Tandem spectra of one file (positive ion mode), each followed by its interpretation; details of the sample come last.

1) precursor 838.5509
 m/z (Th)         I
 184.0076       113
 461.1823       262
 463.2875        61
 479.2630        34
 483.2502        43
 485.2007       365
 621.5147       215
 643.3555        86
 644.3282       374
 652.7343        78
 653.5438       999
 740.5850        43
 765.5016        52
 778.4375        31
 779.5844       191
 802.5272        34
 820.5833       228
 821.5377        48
phosphatidylserine; PS 40:5; C46H80NO10P; [M+H]+. Only the total of carbons and double bonds is known. Eluted at 2152 s.
Peak assignments: m/z 643.3555 C33H56O10P+; m/z 765.5016 C43H74O9P+ (C3H7NO lost)

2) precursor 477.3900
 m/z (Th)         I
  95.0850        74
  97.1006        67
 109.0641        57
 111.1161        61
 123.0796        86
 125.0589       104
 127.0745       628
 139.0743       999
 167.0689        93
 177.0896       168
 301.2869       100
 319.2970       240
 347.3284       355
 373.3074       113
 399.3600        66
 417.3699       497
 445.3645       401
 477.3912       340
Composition C30H53O4+; not identified further. Eluted at 1826 s.
Peak assignments: m/z 95.0850 C7H11+; m/z 97.1006 C7H13+; m/z 109.0641 C7H9O+; m/z 111.1161 C8H15+; m/z 123.0796 C8H11O+; m/z 125.0589 C7H9O2+; m/z 127.0745 C7H11O2+; m/z 139.0743 C8H11O2+; m/z 167.0689 C9H11O3+; m/z 177.0896 C11H13O2+; m/z 301.2869 C22H37+; m/z 319.2970 C22H39O+; m/z 347.3284 C24H43O+; m/z 373.3074 C25H41O2+; m/z 399.3600 C28H47O+ (C2H6O3 lost); m/z 417.3699 C28H49O2+ (C2H4O2 lost); m/z 445.3645 C29H49O3+ (CH4O lost); m/z 477.3912 precursor

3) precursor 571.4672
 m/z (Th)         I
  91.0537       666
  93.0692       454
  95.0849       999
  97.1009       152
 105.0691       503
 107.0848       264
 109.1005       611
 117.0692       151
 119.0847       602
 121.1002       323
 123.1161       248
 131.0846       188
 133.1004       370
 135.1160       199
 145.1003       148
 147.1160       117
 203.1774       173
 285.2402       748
Composition C37H63O4+; not identified further. Eluted at 2104 s.
Peak assignments: m/z 91.0537 C7H7+; m/z 93.0692 C7H9+; m/z 95.0849 C7H11+; m/z 97.1009 C7H13+; m/z 105.0691 C8H9+; m/z 107.0848 C8H11+; m/z 109.1005 C8H13+; m/z 117.0692 C9H9+; m/z 119.0847 C9H11+; m/z 121.1002 C9H13+; m/z 123.1161 C9H15+; m/z 131.0846 C10H11+; m/z 133.1004 C10H13+; m/z 135.1160 C10H15+; m/z 145.1003 C11H13+; m/z 147.1160 C11H15+; m/z 203.1774 C15H23+; m/z 285.2402 C17H33O3+

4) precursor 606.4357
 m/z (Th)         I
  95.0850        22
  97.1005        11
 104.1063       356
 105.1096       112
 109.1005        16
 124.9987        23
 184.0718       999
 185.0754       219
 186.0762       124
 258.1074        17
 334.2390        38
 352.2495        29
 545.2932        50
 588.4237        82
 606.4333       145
No confident match or formula. Eluted at 1857 s.

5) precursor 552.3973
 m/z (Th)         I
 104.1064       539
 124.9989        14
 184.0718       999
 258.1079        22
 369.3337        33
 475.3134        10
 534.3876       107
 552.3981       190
Lipid: LPC 20:0 (C28H58NO7P, [M+H]+). Eluted at 1788 s.
Peak assignments: m/z 104.1064 C5H14NO+; m/z 184.0718 C5H15NO4P+; m/z 534.3876 C28H57NO6P+ (H2O lost); m/z 552.3981 precursor

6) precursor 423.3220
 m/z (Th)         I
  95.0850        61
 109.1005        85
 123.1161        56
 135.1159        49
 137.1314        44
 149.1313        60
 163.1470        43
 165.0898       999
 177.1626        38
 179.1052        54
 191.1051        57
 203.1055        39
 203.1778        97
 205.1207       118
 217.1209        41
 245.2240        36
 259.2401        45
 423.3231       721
Composition C29H43O2+; not identified further. Eluted at 1870 s.
Peak assignments: m/z 95.0850 C7H11+; m/z 109.1005 C8H13+; m/z 123.1161 C9H15+; m/z 135.1159 C10H15+; m/z 137.1314 C10H17+; m/z 149.1313 C11H17+; m/z 163.1470 C12H19+; m/z 165.0898 C10H13O2+; m/z 179.1052 C11H15O2+; m/z 191.1051 C12H15O2+; m/z 203.1778 C15H23+; m/z 205.1207 C13H17O2+; m/z 217.1209 C14H17O2+; m/z 259.2401 C19H31+; m/z 423.3231 precursor
Chance of each structure: 30% Vatiquinone, CC(C)=CCCC(C)=CCCC(C)=CCCC(C)(O)CCC1=C(C)C(=O)C(C)=C(C)C1=O as [M+H-H2O]+; 10% CC(C)=CCCC(C)=CC=CC(C)=CCCC1(C)CCc2c(C)c(O)c(C)c(C)c2O1 as [M+H]+; 60% none of these

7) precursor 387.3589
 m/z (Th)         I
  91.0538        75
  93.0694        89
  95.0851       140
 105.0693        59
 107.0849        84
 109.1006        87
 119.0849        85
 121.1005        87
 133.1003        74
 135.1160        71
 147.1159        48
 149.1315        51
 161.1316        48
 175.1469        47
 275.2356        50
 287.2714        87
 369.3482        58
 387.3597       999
Composition C27H47O+; not identified further. Eluted at 2047 s.
Peak assignments: m/z 91.0538 C7H7+; m/z 93.0694 C7H9+; m/z 95.0851 C7H11+; m/z 105.0693 C8H9+; m/z 107.0849 C8H11+; m/z 109.1006 C8H13+; m/z 119.0849 C9H11+; m/z 121.1005 C9H13+; m/z 133.1003 C10H13+; m/z 135.1160 C10H15+; m/z 147.1159 C11H15+; m/z 149.1315 C11H17+; m/z 161.1316 C12H17+; m/z 175.1469 C13H19+; m/z 275.2356 C19H31O+; m/z 287.2714 C21H35+; m/z 369.3482 C27H45+ (H2O lost); m/z 387.3597 precursor

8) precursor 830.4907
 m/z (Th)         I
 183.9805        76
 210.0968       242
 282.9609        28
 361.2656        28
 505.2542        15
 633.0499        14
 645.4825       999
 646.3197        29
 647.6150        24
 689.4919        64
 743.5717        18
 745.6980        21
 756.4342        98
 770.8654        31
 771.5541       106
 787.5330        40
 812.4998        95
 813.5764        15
Lipid: PS 40:9 (C46H72NO10P, [M+H]+). Eluted at 2135 s.
Peak assignments: m/z 210.0968 C7H16NO6+

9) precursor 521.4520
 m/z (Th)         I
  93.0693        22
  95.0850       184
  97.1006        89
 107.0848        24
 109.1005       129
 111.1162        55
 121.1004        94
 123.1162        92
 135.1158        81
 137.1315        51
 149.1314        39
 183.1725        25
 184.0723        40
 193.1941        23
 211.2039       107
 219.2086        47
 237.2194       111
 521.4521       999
Composition C33H61O4+; not identified further. Eluted at 2051 s.
Peak assignments: m/z 93.0693 C7H9+; m/z 95.0850 C7H11+; m/z 97.1006 C7H13+; m/z 107.0848 C8H11+; m/z 109.1005 C8H13+; m/z 111.1162 C8H15+; m/z 121.1004 C9H13+; m/z 123.1162 C9H15+; m/z 135.1158 C10H15+; m/z 137.1315 C10H17+; m/z 149.1314 C11H17+; m/z 183.1725 C12H23O+; m/z 184.0723 C9H12O4+•; m/z 193.1941 C14H25+; m/z 211.2039 C14H27O+; m/z 219.2086 C16H27+; m/z 237.2194 C16H29O+; m/z 521.4521 precursor

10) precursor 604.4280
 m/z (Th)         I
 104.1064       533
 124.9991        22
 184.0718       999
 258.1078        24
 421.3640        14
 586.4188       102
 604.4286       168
Fragments are those of a lysophosphatidylcholine. Mass fits LPC 24:2, C32H62NO7P, as [M+H]+. Eluted at 1887 s.
Peak assignments: m/z 104.1064 C5H14NO+; m/z 184.0718 C5H15NO4P+; m/z 586.4188 C32H61NO6P+ (H2O lost); m/z 604.4286 precursor

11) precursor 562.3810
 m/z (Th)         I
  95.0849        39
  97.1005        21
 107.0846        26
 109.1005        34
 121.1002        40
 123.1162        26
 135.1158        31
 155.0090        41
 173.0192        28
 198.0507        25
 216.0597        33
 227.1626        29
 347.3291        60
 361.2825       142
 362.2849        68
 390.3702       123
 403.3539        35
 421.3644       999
Lipid: LPE 24:2 (C29H56NO7P, [M+H]+). Eluted at 1858 s.
Peak assignments: m/z 155.0090 C3H8O5P+; m/z 347.3291 C24H43O+; m/z 390.3702 C26H48NO+; m/z 421.3644 C27H49O3+

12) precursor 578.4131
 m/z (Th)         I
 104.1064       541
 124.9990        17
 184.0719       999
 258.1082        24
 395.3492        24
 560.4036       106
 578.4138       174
LPC 22:1, C30H60NO7P, [M+H]+; lysophosphatidylcholine by its class-specific fragments. Eluted at 1801 s.
Peak assignments: m/z 104.1064 C5H14NO+; m/z 184.0719 C5H15NO4P+; m/z 560.4036 C30H59NO6P+ (H2O lost); m/z 578.4138 precursor

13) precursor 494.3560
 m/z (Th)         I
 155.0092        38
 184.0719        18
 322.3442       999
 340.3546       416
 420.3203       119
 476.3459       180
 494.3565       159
[M+H]+ of LPE O-20:1, C25H52NO6P. Eluted at 1957 s.
Peak assignments: m/z 322.3442 C22H44N+; m/z 340.3546 C22H46NO+; m/z 420.3203 C22H47NO4P+ (C3H6O2 lost); m/z 476.3459 C25H51NO5P+ (H2O lost); m/z 494.3565 precursor

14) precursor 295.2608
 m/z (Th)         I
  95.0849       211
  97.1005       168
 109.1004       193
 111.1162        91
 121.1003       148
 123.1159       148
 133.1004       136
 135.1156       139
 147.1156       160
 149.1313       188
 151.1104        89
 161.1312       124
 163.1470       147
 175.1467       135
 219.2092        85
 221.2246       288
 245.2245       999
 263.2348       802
Composition C19H35O2+; not identified further. Eluted at 1952 s.
Peak assignments: m/z 95.0849 C7H11+; m/z 97.1005 C7H13+; m/z 109.1004 C8H13+; m/z 111.1162 C8H15+; m/z 121.1003 C9H13+; m/z 123.1159 C9H15+; m/z 133.1004 C10H13+; m/z 135.1156 C10H15+; m/z 147.1156 C11H15+; m/z 149.1313 C11H17+; m/z 151.1104 C10H15O+; m/z 161.1312 C12H17+; m/z 163.1470 C12H19+; m/z 219.2092 C16H27+ (C3H8O2 lost); m/z 221.2246 C16H29+ (C3H6O2 lost); m/z 245.2245 C18H29+ (CH6O2 lost); m/z 263.2348 C18H31O+ (CH4O lost)

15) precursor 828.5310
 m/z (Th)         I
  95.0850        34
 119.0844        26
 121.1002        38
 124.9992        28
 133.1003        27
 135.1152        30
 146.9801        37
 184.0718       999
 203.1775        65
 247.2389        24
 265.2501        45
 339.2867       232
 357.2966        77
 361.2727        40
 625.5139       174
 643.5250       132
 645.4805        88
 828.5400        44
Ion C44H79NO11P+, likely [M+H]+ of C44H78NO11P; structure open. Likely class: Glycerophospholipids. Eluted at 1798 s.
Peak assignments: m/z 184.0718 C5H15NO4P+; m/z 203.1775 C15H23+; m/z 265.2501 C18H33O+; m/z 339.2867 C21H39O3+; m/z 357.2966 C21H41O4+; m/z 643.5250 C41H71O5+; m/z 645.4805 C36H70O7P+; m/z 828.5400 precursor

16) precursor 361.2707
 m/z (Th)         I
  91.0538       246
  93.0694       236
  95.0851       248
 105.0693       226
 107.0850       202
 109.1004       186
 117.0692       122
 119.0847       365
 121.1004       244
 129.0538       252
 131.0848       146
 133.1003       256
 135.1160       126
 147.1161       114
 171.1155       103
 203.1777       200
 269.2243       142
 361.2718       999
Composition C23H37O3+; not identified further. Eluted at 2014 s.
Peak assignments: m/z 91.0538 C7H7+; m/z 93.0694 C7H9+; m/z 95.0851 C7H11+; m/z 105.0693 C8H9+; m/z 107.0850 C8H11+; m/z 109.1004 C8H13+; m/z 117.0692 C9H9+; m/z 119.0847 C9H11+; m/z 121.1004 C9H13+; m/z 129.0538 C6H9O3+; m/z 131.0848 C10H11+; m/z 133.1003 C10H13+; m/z 135.1160 C10H15+; m/z 147.1161 C11H15+; m/z 171.1155 C13H15+; m/z 203.1777 C15H23+; m/z 269.2243 C20H29+ (C3H8O3 lost); m/z 361.2718 precursor

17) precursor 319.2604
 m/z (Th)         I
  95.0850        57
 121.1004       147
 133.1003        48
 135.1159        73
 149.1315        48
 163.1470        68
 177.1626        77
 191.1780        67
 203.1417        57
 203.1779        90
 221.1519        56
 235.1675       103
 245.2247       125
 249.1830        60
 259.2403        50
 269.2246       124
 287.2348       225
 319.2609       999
[M+H]+ of FA 20:4 methyl ester, C21H34O2; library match, given at the level the spectrum supports. Eluted at 1927 s.
Peak assignments: m/z 95.0850 C7H11+; m/z 121.1004 C9H13+; m/z 133.1003 C10H13+; m/z 135.1159 C10H15+; m/z 149.1315 C11H17+; m/z 163.1470 C12H19+; m/z 177.1626 C13H21+; m/z 191.1780 C14H23+; m/z 203.1417 C14H19O+; m/z 203.1779 C15H23+; m/z 221.1519 C14H21O2+ (C7H14 lost); m/z 235.1675 C15H23O2+ (C6H12 lost); m/z 245.2247 C18H29+ (C3H6O2 lost); m/z 249.1830 C16H25O2+ (C5H10 lost); m/z 259.2403 C19H31+ (C2H4O2 lost); m/z 269.2246 C20H29+ (CH6O2 lost); m/z 287.2348 C20H31O+ (CH4O lost); m/z 319.2609 precursor

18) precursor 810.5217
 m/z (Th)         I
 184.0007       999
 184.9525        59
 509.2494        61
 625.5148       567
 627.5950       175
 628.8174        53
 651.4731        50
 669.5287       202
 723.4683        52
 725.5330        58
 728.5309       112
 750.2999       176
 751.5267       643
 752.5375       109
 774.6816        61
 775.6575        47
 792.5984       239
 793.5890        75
Level 3: PS 38:5 | C44H76NO10P | [M+H]+. Eluted at 1940 s.
Peak assignments: m/z 509.2494 C23H42O10P+; m/z 669.5287 C42H71NO5+•

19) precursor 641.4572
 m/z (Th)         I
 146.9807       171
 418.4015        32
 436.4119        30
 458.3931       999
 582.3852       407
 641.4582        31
Ion C33H67N2NaO6P+, likely [M+Na]+ of C33H67N2O6P; structure open. Eluted at 1792 s.
Peak assignments: m/z 146.9807 C2H5NaO4P+; m/z 458.3931 C28H53NNaO2+; m/z 582.3852 C30H58NNaO6P+ (C3H9N lost); m/z 641.4582 precursor

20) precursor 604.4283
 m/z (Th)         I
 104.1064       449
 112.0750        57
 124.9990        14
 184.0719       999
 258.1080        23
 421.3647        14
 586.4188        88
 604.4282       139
Fragments are those of a lysophosphatidylcholine. Mass fits LPC 24:2, C32H62NO7P, as [M+H]+. The chain is known only by its carbons and double bonds. Eluted at 1828 s.
Peak assignments: m/z 104.1064 C5H14NO+; m/z 112.0750 C6H10NO+; m/z 184.0719 C5H15NO4P+; m/z 586.4188 C32H61NO6P+ (H2O lost); m/z 604.4282 precursor

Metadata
Organism: Mus musculus
Study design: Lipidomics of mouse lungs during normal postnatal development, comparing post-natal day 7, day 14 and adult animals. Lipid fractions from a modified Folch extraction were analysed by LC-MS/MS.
Run details: material: lung; strain: C57BL/6J; method: LC-MS/MS lipidomics, HSS T3 column, Velos Orbitrap, positive mode
Dataset: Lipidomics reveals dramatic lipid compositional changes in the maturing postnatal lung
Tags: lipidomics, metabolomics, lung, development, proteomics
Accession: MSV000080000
